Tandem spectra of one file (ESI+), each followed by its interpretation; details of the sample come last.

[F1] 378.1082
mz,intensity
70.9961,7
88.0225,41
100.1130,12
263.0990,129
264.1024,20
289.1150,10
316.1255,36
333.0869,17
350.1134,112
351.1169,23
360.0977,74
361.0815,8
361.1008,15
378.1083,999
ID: Ion formula probably C21H17FN3OS+. Confidence 0.73. RT 7.8 min.
Annotated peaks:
70.9961 = C3H3S+
88.0225 = C3H6NS+
263.0990 = C17H12FN2+
289.1150 = C19H14FN2+ (C2H3NOS lost)
316.1255 = C20H15FN3+ (CH2OS lost)
333.0869 = C20H14FN2S+ (CH3NO lost)
350.1134 = C20H17FN3S+ (CO lost)
360.0977 = C21H15FN3S+ (H2O lost)
361.0815 = C21H14FN2OS+ (NH3 lost)
378.1083 = precursor

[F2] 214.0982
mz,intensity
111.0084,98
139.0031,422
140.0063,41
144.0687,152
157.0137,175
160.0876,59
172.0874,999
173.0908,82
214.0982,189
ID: C12H12N3O+; most likely C12H11N3O as [M+H]+. No structure assigned. Confidence 0.91. RT 7.9 min.
Structure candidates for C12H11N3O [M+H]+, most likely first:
0.11 1,2,3,5-tetrahydro-[1,4]diazepino[2,3-c]quinolin-4-one, O=C1CCNc2c(cnc3ccccc23)N1
0.89 something else
Annotated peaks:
144.0687 = C9H8N2+•
160.0876 = C9H10N3+ (C3H2O lost)
172.0874 = C10H10N3+ (C2H2O lost)
214.0982 = precursor

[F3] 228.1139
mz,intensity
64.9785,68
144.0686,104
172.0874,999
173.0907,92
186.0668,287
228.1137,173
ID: C13H14N3O+; most likely C13H13N3O as [M+H]+. No structure assigned. Confidence 0.92. RT 8.4 min.
Structure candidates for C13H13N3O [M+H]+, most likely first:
0.36 CC1CNc2c(cnc3ccccc23)NC1=O
0.64 something else
Annotated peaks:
144.0686 = C9H8N2+•
172.0874 = C10H10N3+ (C3H4O lost)
186.0668 = C10H8N3O+ (C3H6 lost)
228.1137 = precursor

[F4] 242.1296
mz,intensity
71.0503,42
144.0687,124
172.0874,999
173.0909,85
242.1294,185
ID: C14H16N3O+; most likely C14H15N3O as [M+H]+. No structure assigned. Confidence 0.96. RT 8.9 min.
Annotated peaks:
71.0503 = C4H7O+
144.0687 = C9H8N2+•
172.0874 = C10H10N3+ (C4H6O lost)
242.1294 = precursor

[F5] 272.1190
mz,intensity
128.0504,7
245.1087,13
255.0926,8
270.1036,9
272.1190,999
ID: Ion formula C18H14N3+; adduct and structure open. Confidence 1.00. RT 9.9 min.
Annotated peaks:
128.0504 = C9H6N+
245.1087 = C17H13N2+ (HCN lost)
255.0926 = C18H11N2+ (NH3 lost)
272.1190 = precursor

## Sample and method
Species: Homo sapiens
MS platform: Q Exactive
This injection: material: cultured cells
Title: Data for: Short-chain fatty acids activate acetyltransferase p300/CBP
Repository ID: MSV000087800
